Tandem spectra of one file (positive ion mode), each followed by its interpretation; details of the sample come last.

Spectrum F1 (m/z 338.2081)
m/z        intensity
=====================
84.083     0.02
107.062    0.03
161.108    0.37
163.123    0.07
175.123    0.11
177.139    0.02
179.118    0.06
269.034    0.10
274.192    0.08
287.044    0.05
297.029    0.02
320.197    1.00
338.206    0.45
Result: Likely formula C17H27N3O4 ([M+H]+, ion C17H28N3O4+). Class: Carboxylic acids and derivatives. Confidence 0.85. Eluted at 239 s.
Peak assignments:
- 161.108 C10H13N2+
- 163.123 C10H15N2+
- 175.123 C11H15N2+
- 179.118 C10H15N2O+
- 274.192 C16H24N3O+ (CH2O2 + H2O lost)
- 320.197 C17H26N3O3+ (H2O lost)
- 338.206 C17H28N3O4+ precursor

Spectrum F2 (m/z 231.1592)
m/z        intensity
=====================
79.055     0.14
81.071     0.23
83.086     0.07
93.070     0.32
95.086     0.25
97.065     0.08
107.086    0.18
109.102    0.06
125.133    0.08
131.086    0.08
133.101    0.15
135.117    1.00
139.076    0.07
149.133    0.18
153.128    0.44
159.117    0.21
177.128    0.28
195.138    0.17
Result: Likely formula C12H22O4 ([M+H]+, ion C12H23O4+). Confidence 0.96. Eluted at 246 s.
Peak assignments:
- 79.055 C6H7+
- 81.071 C6H9+
- 83.086 C6H11+
- 93.070 C7H9+
- 95.086 C7H11+
- 97.065 C6H9O+
- 107.086 C8H11+
- 109.102 C8H13+
- 125.133 C9H17+
- 131.086 C10H11+
- 133.101 C10H13+ (C2H10O4 lost)
- 135.117 C10H15+ (C2H8O4 lost)
- 149.133 C11H17+ (CH6O4 lost)
- 153.128 C10H17O+ (C2H6O3 lost)
- 159.117 C12H15+ (H8O4 lost)
- 177.128 C12H17O+ (3 H2O lost)
- 195.138 C12H19O2+ (2 H2O lost)

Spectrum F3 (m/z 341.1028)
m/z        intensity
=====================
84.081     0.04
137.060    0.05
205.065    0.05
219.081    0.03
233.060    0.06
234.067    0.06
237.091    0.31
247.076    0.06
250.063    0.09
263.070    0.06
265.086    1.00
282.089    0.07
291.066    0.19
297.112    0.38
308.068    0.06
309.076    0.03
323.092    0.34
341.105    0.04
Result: Likely formula C19H16O6 ([M+H]+, ion C19H17O6+). Confidence 0.95. Eluted at 259 s.
Peak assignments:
- 137.060 C8H9O2+
- 205.065 C15H9O+
- 233.060 C16H9O2+
- 237.091 C16H13O2+
- 247.076 C17H11O2+ (C2H6O4 lost)
- 263.070 C17H11O3+ (C2H6O3 lost)
- 265.086 C17H13O3+ (C2H4O3 lost)
- 291.066 C18H11O4+ (CH6O2 lost)
- 297.112 C18H17O4+ (CO2 lost)
- 323.092 C19H15O5+ (H2O lost)
- 341.105 C19H17O6+ precursor

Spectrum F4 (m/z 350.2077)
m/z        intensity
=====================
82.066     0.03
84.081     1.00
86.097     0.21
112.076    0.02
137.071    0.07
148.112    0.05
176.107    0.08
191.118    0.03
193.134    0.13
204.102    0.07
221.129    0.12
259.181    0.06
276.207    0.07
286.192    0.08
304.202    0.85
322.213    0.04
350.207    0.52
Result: Tentative composition C18H28N3O4+. Confidence 0.77. Eluted at 273 s.
Peak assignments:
- 84.081 C5H10N+
- 86.097 C5H12N+
- 137.071 C7H9N2O+
- 148.112 C10H14N+
- 176.107 C11H14NO+
- 193.134 C11H17N2O+
- 204.102 C12H14NO2+
- 221.129 C12H17N2O2+
- 259.181 C16H23N2O+ (C2H5NO3 lost)
- 276.207 C16H26N3O+ (C2H2O3 lost)
- 286.192 C17H24N3O+ (CH2O2 + H2O lost)
- 304.202 C17H26N3O2+ (CH2O2 lost)
- 322.213 C17H28N3O3+ (CO lost)
- 350.207 C18H28N3O4+ precursor

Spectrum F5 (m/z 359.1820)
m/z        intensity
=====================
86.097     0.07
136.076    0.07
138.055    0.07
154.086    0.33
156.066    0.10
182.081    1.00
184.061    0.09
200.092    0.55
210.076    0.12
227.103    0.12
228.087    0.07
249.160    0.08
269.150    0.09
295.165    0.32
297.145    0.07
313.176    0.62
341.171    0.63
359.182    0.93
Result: Likely formula C16H26N2O7 ([M+H]+, ion C16H27N2O7+). Class: Carboxylic acids and derivatives. Confidence 0.96. Eluted at 240 s.
Peak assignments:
- 86.097 C5H12N+
- 136.076 C8H10NO+
- 138.055 C7H8NO2+
- 154.086 C8H12NO2+
- 156.066 C7H10NO3+
- 182.081 C9H12NO3+
- 184.061 C8H10NO4+
- 200.092 C9H14NO4+
- 210.076 C10H12NO4+
- 227.103 C10H15N2O4+
- 228.087 C10H14NO5+
- 249.160 C14H21N2O2+
- 269.150 C13H21N2O4+ (C3H6O3 lost)
- 295.165 C15H23N2O4+ (CH2O2 + H2O lost)
- 297.145 C14H21N2O5+ (C2H6O2 lost)
- 313.176 C15H25N2O5+ (CH2O2 lost)
- 341.171 C16H25N2O6+ (H2O lost)
- 359.182 C16H27N2O7+ precursor

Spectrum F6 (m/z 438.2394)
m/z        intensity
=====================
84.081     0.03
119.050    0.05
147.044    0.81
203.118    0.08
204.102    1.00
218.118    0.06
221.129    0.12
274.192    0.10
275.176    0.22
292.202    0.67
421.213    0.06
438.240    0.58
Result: Formula C25H31N3O4, ion [M+H]+. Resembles Dicoumaroyl Spermidine (C(CCNC(=O)C=Cc1ccc(O)cc1)CNCCCNC(=O)C=Cc1ccc(O)cc1) but not peak for peak; possibly an isomer. Class: Benzene and substituted derivatives. Eluted at 253 s.
Peak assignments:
- 119.050 C8H7O+
- 147.044 C9H7O2+
- 203.118 C12H15N2O+
- 204.102 C12H14NO2+
- 221.129 C12H17N2O2+
- 274.192 C16H24N3O+
- 275.176 C16H23N2O2+
- 292.202 C16H26N3O2+
- 421.213 C25H29N2O4+ (NH3 lost)
- 438.240 C25H32N3O4+ precursor

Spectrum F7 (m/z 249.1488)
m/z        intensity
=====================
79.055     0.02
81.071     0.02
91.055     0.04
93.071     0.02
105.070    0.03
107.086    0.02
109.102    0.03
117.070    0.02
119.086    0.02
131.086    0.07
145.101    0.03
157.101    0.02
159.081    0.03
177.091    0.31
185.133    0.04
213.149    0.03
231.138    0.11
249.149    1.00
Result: Ion formula C15H21O3+; adduct and structure open. Confidence 1.00. Eluted at 261 s.
Peak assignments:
- 79.055 C6H7+
- 81.071 C6H9+
- 91.055 C7H7+
- 93.071 C7H9+
- 105.070 C8H9+
- 107.086 C8H11+
- 109.102 C8H13+
- 117.070 C9H9+
- 119.086 C9H11+
- 131.086 C10H11+
- 145.101 C11H13+
- 157.101 C12H13+ (C3H8O3 lost)
- 159.081 C11H11O+ (C4H10O2 lost)
- 177.091 C11H13O2+ (C4H8O lost)
- 185.133 C14H17+ (CH2O2 + H2O lost)
- 231.138 C15H19O2+ (H2O lost)
- 249.149 C15H21O3+ precursor

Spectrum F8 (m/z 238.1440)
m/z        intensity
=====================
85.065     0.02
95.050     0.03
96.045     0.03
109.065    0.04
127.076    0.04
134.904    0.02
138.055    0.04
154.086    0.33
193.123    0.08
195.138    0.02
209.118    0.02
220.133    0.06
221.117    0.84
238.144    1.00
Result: Ion formula C13H20NO3+; adduct and structure open. Confidence 1.00. Eluted at 233 s.
Peak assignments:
- 109.065 C7H9O+
- 127.076 C7H11O2+
- 138.055 C7H8NO2+
- 154.086 C8H12NO2+ (C5H8O lost)
- 193.123 C12H17O2+ (CH3NO lost)
- 220.133 C13H18NO2+ (H2O lost)
- 221.117 C13H17O3+ (NH3 lost)
- 238.144 C13H20NO3+ precursor

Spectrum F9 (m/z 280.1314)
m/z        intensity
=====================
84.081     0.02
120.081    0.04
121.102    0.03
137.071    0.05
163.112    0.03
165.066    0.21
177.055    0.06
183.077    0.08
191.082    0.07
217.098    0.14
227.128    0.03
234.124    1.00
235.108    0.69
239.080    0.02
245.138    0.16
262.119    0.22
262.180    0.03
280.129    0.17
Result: No confident match or formula. Eluted at 239 s.

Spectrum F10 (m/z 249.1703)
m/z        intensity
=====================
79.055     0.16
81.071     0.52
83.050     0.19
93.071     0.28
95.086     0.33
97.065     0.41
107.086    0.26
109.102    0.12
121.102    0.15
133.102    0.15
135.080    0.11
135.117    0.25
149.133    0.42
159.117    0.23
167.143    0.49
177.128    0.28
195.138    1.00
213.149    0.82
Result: Likely formula C12H24O5 ([M+H]+, ion C12H25O5+). Confidence 0.98. Eluted at 233 s.
Peak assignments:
- 79.055 C6H7+
- 81.071 C6H9+
- 83.050 C5H7O+
- 93.071 C7H9+
- 95.086 C7H11+
- 97.065 C6H9O+
- 107.086 C8H11+
- 109.102 C8H13+
- 121.102 C9H13+
- 133.102 C10H13+
- 135.080 C9H11O+
- 135.117 C10H15+
- 149.133 C11H17+
- 159.117 C12H15+ (H10O5 lost)
- 167.143 C11H19O+ (CH6O4 lost)
- 177.128 C12H17O+ (H8O4 lost)
- 195.138 C12H19O2+ (3 H2O lost)
- 213.149 C12H21O3+ (2 H2O lost)
Chance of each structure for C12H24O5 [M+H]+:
- 0.09 O=C(O)CCCCCCCCC(O)C(O)CO (in silico)
- 0.03 O=C(O)CCCCCCCC(O)C(O)CCO (in silico)
- 0.88 other

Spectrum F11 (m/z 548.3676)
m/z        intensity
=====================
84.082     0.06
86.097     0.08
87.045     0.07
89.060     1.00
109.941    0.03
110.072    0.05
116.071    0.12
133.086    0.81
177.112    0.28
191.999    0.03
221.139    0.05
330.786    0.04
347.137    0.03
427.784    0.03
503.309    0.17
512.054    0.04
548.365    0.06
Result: Likely formula C24H50O12 ([M+NH4]+, ion C24H54NO12+). Class: Organooxygen compounds. Confidence 0.92. Eluted at 235 s.
Peak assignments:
- 87.045 C4H7O2+
- 89.060 C4H9O2+
- 133.086 C6H13O3+
- 177.112 C8H17O4+
- 221.139 C10H21O5+
- 503.309 C22H47O12+ (C2H7N lost)
- 548.365 C24H54NO12+ precursor
Chance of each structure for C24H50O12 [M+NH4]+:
- 0.13 CCOCCOCCOCCOCCOCCOCCOCCOCCOCCOCCOCCO (in silico)
- 0.87 other

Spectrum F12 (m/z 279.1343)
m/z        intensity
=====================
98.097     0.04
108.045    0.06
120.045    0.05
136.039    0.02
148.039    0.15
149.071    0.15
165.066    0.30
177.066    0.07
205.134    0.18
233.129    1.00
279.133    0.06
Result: Ion formula C14H19N2O4+; adduct and structure open. Confidence 0.99. Eluted at 248 s.
Peak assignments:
- 98.097 C6H12N+
- 108.045 C6H6NO+
- 120.045 C7H6NO+
- 148.039 C8H6NO2+
- 149.071 C8H9N2O+
- 165.066 C8H9N2O2+
- 177.066 C9H9N2O2+
- 205.134 C12H17N2O+ (C2H2O3 lost)
- 233.129 C13H17N2O2+ (CH2O2 lost)
- 279.133 C14H19N2O4+ precursor

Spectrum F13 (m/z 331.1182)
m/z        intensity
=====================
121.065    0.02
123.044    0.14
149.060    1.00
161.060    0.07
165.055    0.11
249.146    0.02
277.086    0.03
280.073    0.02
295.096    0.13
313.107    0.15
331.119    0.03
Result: Likely formula C18H18O6 ([M+H]+, ion C18H19O6+). Class: Furanoid lignans. Confidence 0.99. Eluted at 255 s.
Peak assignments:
- 123.044 C7H7O2+
- 149.060 C9H9O2+
- 161.060 C10H9O2+
- 165.055 C9H9O3+
- 295.096 C18H15O4+ (2 H2O lost)
- 313.107 C18H17O5+ (H2O lost)
- 331.119 C18H19O6+ precursor
Chance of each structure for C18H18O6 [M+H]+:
- 0.13 3,4-bis[(3,4-dihydroxyphenyl)methyl]oxolan-2-one, O=C1OCC(Cc2ccc(O)c(O)c2)C1Cc1ccc(O)c(O)c1
- 0.06 O=C1OCC(Cc2cc(O)cc(O)c2)C1Cc1cc(O)cc(O)c1 (in silico)
- 0.81 other

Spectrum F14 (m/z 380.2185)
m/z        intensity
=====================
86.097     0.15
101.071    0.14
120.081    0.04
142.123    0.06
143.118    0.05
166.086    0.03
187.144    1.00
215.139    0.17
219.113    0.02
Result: Likely formula C19H29N3O5 ([M+H]+, ion C19H30N3O5+). Confidence 0.99. Eluted at 236 s.
Peak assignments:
- 86.097 C5H12N+
- 101.071 C4H9N2O+
- 142.123 C8H16NO+
- 143.118 C7H15N2O+
- 187.144 C9H19N2O2+
- 215.139 C10H19N2O3+
Chance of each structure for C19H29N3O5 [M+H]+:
- 0.44 Thr-Ile-Phe, CCC(C)C(NC(=O)C(N)C(C)O)C(=O)NC(Cc1ccccc1)C(=O)O
- 0.07 Thr-Leu-Phe, CC(C)CC(NC(=O)C(N)C(C)O)C(=O)NC(Cc1ccccc1)C(=O)O
- 0.49 other

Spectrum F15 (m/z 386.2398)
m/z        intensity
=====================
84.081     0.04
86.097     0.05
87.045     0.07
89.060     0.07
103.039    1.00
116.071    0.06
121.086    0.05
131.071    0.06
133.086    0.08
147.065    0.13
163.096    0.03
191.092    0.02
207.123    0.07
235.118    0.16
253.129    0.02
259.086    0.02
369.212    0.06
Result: Likely formula C16H32O9 ([M+NH4]+, ion C16H36NO9+). Class: Carboxylic acids and derivatives. Confidence 0.96. Eluted at 236 s.
Peak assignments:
- 87.045 C4H7O2+
- 89.060 C4H9O2+
- 103.039 C4H7O3+
- 121.086 C5H13O3+
- 131.071 C6H11O3+
- 133.086 C6H13O3+
- 147.065 C6H11O4+
- 207.123 C9H19O5+
- 369.212 C16H33O9+ (NH3 lost)

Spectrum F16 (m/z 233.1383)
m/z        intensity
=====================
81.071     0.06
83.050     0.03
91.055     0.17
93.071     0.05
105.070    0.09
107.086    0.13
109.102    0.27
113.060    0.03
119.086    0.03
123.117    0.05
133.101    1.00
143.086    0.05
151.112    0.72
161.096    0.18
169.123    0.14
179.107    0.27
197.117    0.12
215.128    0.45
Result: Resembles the [M+H]+ spectrum of Hydroxysebacic acid (O=C(O)CCCCCCC(O)CC(=O)O, m/z 219.1227); the precursor differs by +CH2. (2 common, 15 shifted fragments) Formula C11H20O5, [M+H]+. Likely change: one more CH2 (methylated form or homolog). The link is tentative. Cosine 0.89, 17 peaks. Eluted at 270 s.
Peak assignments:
- 81.071 C6H9+
- 83.050 C5H7O+
- 91.055 C7H7+
- 93.071 C7H9+
- 105.070 C8H9+
- 107.086 C8H11+
- 109.102 C8H13+
- 113.060 C6H9O2+
- 119.086 C9H11+
- 123.117 C9H15+
- 133.101 C10H13+
- 151.112 C10H15O+ (CH6O4 lost)
- 161.096 C11H13O+ (H8O4 lost)
- 169.123 C10H17O2+ (CH2O2 + H2O lost)
- 179.107 C11H15O2+ (3 H2O lost)
- 197.117 C11H17O3+ (2 H2O lost)
- 215.128 C11H19O4+ (H2O lost)

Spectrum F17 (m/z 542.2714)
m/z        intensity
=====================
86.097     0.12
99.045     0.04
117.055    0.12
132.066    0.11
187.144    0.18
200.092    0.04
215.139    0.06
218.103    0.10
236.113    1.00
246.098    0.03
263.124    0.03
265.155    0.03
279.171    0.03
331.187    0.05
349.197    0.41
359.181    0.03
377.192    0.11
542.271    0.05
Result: Likely formula C25H39N3O10 ([M+H]+, ion C25H40N3O10+). Class: Carboxylic acids and derivatives. Confidence 0.99. Eluted at 232 s.
Peak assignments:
- 86.097 C5H12N+
- 99.045 C5H7O2+
- 117.055 C5H9O3+
- 132.066 C5H10NO3+
- 187.144 C9H19N2O2+
- 215.139 C10H19N2O3+
- 218.103 C9H16NO5+
- 236.113 C9H18NO6+
- 331.187 C15H27N2O6+
- 349.197 C15H29N2O7+
- 377.192 C16H29N2O8+
- 542.271 C25H40N3O10+ precursor
Chance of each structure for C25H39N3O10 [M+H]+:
- 0.08 CCC(C)C(NC(=O)C(NCC(=O)C(O)C(O)C(O)CO)C(C)O)C(=O)NC(Cc1ccccc1)C(=O)O (in silico)
- 0.07 CC(C)CC(NC(=O)C(NCC(=O)C(O)C(O)C(O)CO)C(C)O)C(=O)NC(Cc1ccccc1)C(=O)O (in silico)
- 0.85 other

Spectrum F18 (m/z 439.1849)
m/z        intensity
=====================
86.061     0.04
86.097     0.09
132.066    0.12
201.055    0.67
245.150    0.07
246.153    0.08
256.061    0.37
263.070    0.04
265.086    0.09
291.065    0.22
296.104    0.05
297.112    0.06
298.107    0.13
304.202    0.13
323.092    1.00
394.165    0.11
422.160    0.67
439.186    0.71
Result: Ion formula C24H27N2O6+; adduct and structure open. Confidence 0.97. Eluted at 244 s.
Peak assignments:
- 86.061 C4H8NO+
- 86.097 C5H12N+
- 132.066 C5H10NO3+
- 201.055 C12H9O3+
- 256.061 C14H10NO4+
- 263.070 C17H11O3+
- 265.086 C17H13O3+
- 291.065 C18H11O4+
- 297.112 C18H17O4+
- 298.107 C17H16NO4+
- 323.092 C19H15O5+
- 394.165 C23H24NO5+ (CH3NO lost)
- 422.160 C24H24NO6+ (NH3 lost)
- 439.186 C24H27N2O6+ precursor

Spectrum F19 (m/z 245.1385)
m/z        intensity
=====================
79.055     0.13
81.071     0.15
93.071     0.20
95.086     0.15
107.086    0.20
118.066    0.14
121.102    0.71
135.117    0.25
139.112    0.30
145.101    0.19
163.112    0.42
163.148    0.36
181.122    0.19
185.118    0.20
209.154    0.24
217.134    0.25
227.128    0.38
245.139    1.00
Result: Level 4: C12H20O5 | [M+H]+. Eluted at 244 s.
Peak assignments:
- 79.055 C6H7+
- 81.071 C6H9+
- 93.071 C7H9+
- 95.086 C7H11+
- 107.086 C8H11+
- 121.102 C9H13+
- 135.117 C10H15+
- 139.112 C9H15O+
- 145.101 C11H13+
- 163.112 C11H15O+ (CH6O4 lost)
- 181.122 C11H17O2+ (CH2O2 + H2O lost)
- 185.118 C10H17O3+ (C2H4O2 lost)
- 227.128 C12H19O4+ (H2O lost)
- 245.139 C12H21O5+ precursor

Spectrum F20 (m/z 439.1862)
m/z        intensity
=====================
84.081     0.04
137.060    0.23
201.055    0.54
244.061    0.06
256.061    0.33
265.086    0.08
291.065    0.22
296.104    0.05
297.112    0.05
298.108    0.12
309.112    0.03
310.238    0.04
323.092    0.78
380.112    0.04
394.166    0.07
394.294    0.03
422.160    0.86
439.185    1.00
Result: Ion formula C24H27N2O6+; adduct and structure open. Confidence 0.97. Eluted at 268 s.
Peak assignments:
- 84.081 C5H10N+
- 137.060 C8H9O2+
- 201.055 C12H9O3+
- 244.061 C13H10NO4+
- 256.061 C14H10NO4+
- 265.086 C17H13O3+
- 291.065 C18H11O4+
- 297.112 C18H17O4+
- 298.108 C17H16NO4+
- 323.092 C19H15O5+
- 380.112 C21H18NO6+ (C3H9N lost)
- 394.166 C23H24NO5+ (CH3NO lost)
- 422.160 C24H24NO6+ (NH3 lost)
- 439.185 C24H27N2O6+ precursor

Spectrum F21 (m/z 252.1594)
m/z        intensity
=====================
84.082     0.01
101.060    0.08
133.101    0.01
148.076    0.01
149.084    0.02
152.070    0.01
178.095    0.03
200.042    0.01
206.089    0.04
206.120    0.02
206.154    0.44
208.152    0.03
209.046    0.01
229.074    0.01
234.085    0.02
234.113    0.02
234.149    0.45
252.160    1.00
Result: Likely formula C14H21NO3 ([M+H]+, ion C14H22NO3+). Confidence 0.90. Eluted at 255 s.
Peak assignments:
- 101.060 C5H9O2+
- 206.154 C13H20NO+ (CH2O2 lost)
- 234.149 C14H20NO2+ (H2O lost)
- 252.160 C14H22NO3+ precursor
Chance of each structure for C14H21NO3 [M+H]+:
- 0.10 CC(C)CC(NCCc1ccc(O)cc1)C(=O)O
- 0.06 8-(5-hydroxy-6-methyl-2-pyridinyl)octanoic acid, Cc1nc(CCCCCCCC(=O)O)ccc1O
- 0.05 2-[(2-hydroxy-2-phenylethyl)amino]-4-methylpentanoic acid, CC(C)CC(NCC(O)c1ccccc1)C(=O)O
- 0.79 other

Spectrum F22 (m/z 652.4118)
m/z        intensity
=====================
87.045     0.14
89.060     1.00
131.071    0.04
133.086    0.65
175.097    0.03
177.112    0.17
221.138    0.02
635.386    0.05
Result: [M+NH4]+ of C28H58O15. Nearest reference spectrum HO-PEG14-OH, C(CO)OCCOCCOCCOCCOCCOCCOCCOCCOCCOCCOCCOCCOCCO; the fit is partial, so an isomer is as likely. Eluted at 258 s.
Peak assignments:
- 87.045 C4H7O2+
- 89.060 C4H9O2+
- 131.071 C6H11O3+
- 133.086 C6H13O3+
- 175.097 C8H15O4+
- 177.112 C8H17O4+
- 221.138 C10H21O5+
- 635.386 C28H59O15+ (NH3 lost)

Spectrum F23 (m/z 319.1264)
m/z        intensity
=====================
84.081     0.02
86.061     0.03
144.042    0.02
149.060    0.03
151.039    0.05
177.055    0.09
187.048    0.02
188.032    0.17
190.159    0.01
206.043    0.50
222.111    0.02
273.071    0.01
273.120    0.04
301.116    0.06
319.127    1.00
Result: Likely formula C14H20N2O5 ([M+Na]+, ion C14H20N2NaO5+). Class: Carboxylic acids and derivatives. Confidence 0.96. Eluted at 248 s.
Peak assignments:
- 84.081 C5H10N+
- 86.061 C4H8NO+
- 144.042 C7H7NNaO+
- 149.060 C9H9O2+
- 151.039 C8H7O3+
- 177.055 C10H9O3+
- 188.032 C8H7NNaO3+
- 206.043 C8H9NNaO4+
- 273.120 C13H18N2NaO3+ (CH2O2 lost)
- 301.116 C14H18N2NaO4+ (H2O lost)
- 319.127 C14H20N2NaO5+ precursor
Chance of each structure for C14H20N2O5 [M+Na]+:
- 0.06 CCC(C)C(NC(=O)CCCN1C(=O)C=CC1=O)C(=O)O (in silico)
- 0.05 CC(C)CC(NC(=O)CCCN1C(=O)C=CC1=O)C(=O)O (in silico)
- 0.89 other

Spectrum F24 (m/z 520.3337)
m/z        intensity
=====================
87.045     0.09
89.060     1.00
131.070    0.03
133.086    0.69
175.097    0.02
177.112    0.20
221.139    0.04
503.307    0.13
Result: undecaethylene glycol, C22H46O12, [M+NH4]+, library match (level 2). SMILES C(COCCOCCOCCO)OCCOCCOCCOCCOCCOCCOCCO. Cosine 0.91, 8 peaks. Eluted at 235 s.
Peak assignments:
- 87.045 C4H7O2+
- 89.060 C4H9O2+ from *CCOCCO
- 131.070 C6H11O3+
- 133.086 C6H13O3+ from *CCOCCOCCO
- 175.097 C8H15O4+
- 177.112 C8H17O4+ from *CCOCCOCCOCCO
- 221.139 C10H21O5+ from *CCOCCOCCOCCOCCO
- 503.307 C22H47O12+ (NH3 lost)

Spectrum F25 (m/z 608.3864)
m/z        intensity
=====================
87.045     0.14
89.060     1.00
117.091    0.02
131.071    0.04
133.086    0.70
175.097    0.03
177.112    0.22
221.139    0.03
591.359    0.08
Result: Formula C26H54O14, ion [M+NH4]+. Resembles HO-PEG13-OH (OCCOCCOCCOCCOCCOCCOCCOCCOCCOCCOCCOCCOCCO) but not peak for peak; possibly an isomer. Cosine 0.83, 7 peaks. Eluted at 251 s.
Peak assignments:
- 87.045 C4H7O2+
- 89.060 C4H9O2+
- 117.091 C6H13O2+
- 133.086 C6H13O3+
- 177.112 C8H17O4+
- 221.139 C10H21O5+

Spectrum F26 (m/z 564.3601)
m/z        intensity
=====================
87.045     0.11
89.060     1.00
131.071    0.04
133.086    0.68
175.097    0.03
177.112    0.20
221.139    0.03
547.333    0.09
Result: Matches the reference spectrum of dodecaethylene glycol. Formula C24H50O13, ion [M+NH4]+, structure OCCOCCOCCOCCOCCOCCOCCOCCOCCOCCOCCOCCO. Eluted at 243 s.
Peak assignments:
- 87.045 C4H7O2+
- 89.060 C4H9O2+ from *CCOCCO
- 131.071 C6H11O3+
- 133.086 C6H13O3+ from *CCOCCOCCO
- 175.097 C8H15O4+
- 177.112 C8H17O4+ from *CCOCCOCCOCCO
- 221.139 C10H21O5+ from *CCOCCOCCOCCOCCO
- 547.333 C24H51O13+ (NH3 lost)

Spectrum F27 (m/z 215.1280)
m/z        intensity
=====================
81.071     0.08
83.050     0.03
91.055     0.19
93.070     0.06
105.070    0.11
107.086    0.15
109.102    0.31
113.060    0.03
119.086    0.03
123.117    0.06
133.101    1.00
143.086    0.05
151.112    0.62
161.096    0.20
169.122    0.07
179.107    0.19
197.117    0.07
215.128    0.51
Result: [M+H]+ of C11H18O4. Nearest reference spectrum 2-Undecenedioic acid, C(CCCCCCC=CC(=O)O)C(=O)O; the fit is partial, so an isomer is as likely. Shorthand FA 11:2;O2. Belongs to Fatty Acyls. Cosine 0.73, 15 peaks. Eluted at 270 s.
Peak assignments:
- 81.071 C6H9+
- 83.050 C5H7O+
- 91.055 C7H7+
- 93.070 C7H9+
- 105.070 C8H9+
- 107.086 C8H11+
- 109.102 C8H13+
- 113.060 C6H9O2+
- 123.117 C9H15+ (C2H4O4 lost)
- 133.101 C10H13+ (CH6O4 lost)
- 151.112 C10H15O+ (CH2O2 + H2O lost)
- 215.128 C11H19O4+ precursor

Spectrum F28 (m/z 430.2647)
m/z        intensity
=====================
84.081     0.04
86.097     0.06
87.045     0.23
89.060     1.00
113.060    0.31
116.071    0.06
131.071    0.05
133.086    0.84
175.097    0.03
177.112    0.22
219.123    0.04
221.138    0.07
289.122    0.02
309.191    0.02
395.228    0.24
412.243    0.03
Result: Likely formula C18H36O10 ([M+NH4]+, ion C18H40NO10+). Confidence 0.96. Eluted at 234 s.
Peak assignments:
- 87.045 C4H7O2+
- 89.060 C4H9O2+
- 113.060 C6H9O2+
- 131.071 C6H11O3+
- 133.086 C6H13O3+
- 177.112 C8H17O4+
- 221.138 C10H21O5+
- 395.228 C18H35O9+ (H2O + NH3 lost)
Chance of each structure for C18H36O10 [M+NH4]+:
- 0.08 O=C(O)CCCOCCOCCOCCOCCOCCOCCOCCO (in silico)
- 0.08 COC(=O)CCOCCOCCOCCOCCOCCOCCOCCO
- 0.04 O=CCOCCOCCOCCOCCOCCOCCOCCOCCO (in silico)
- 0.80 other

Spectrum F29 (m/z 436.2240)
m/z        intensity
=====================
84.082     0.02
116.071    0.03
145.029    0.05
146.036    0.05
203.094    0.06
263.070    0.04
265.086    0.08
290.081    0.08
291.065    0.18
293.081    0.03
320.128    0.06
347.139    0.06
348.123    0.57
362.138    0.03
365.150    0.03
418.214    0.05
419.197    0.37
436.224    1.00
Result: Likely formula C25H29N3O4 ([M+H]+, ion C25H30N3O4+). Confidence 0.96. Eluted at 256 s.
Peak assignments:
- 84.082 C5H10N+
- 116.071 C5H10NO2+
- 145.029 C9H5O2+
- 203.094 C12H13NO2+•
- 263.070 C17H11O3+
- 265.086 C17H13O3+
- 290.081 C18H12NO3+
- 291.065 C18H11O4+
- 293.081 C18H13O4+
- 320.128 C20H18NO3+
- 347.139 C21H19N2O3+ (C4H11NO lost)
- 348.123 C21H18NO4+ (C4H12N2 lost)
- 362.138 C22H20NO4+ (C3H10N2 lost)
- 365.150 C21H21N2O4+ (C4H9N lost)
- 418.214 C25H28N3O3+ (H2O lost)
- 419.197 C25H27N2O4+ (NH3 lost)
- 436.224 C25H30N3O4+ precursor
Chance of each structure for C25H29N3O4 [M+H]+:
- 0.28 Cadabicine, O=C1C=Cc2ccc(O)c(c2)Oc2ccc(cc2)C=CC(=O)NCCCNCCCCN1
- 0.08 O=C1C=Cc2ccc(cc2)Oc2cc(ccc2O)C=CC(=O)NCCCNCCCCN1 (in silico)
- 0.64 other

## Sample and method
Organism or sample type: Mus musculus
Mass spectrometer: Q Exactive
Preparation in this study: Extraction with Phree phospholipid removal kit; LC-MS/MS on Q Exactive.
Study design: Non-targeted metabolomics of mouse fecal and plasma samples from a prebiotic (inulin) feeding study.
Extract: Phree phospholipid removal kit
Material: feces
Treatment: inulin prebiotic
Project: Plasma and Fecal Samples
Repository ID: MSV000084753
